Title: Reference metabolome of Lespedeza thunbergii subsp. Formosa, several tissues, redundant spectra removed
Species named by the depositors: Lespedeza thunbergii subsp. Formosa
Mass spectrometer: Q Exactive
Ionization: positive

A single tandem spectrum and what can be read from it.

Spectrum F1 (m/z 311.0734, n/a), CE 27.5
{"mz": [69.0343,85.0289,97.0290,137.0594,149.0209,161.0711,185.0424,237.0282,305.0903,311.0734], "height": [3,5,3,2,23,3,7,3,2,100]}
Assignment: Main product ions: 185.0424 C6H10NaO5+, 149.0209 C6H6NaO3+. Likely formula C12H16O8 ([M+Na]+, ion C12H16NaO8+). Estimated probability 0.91.
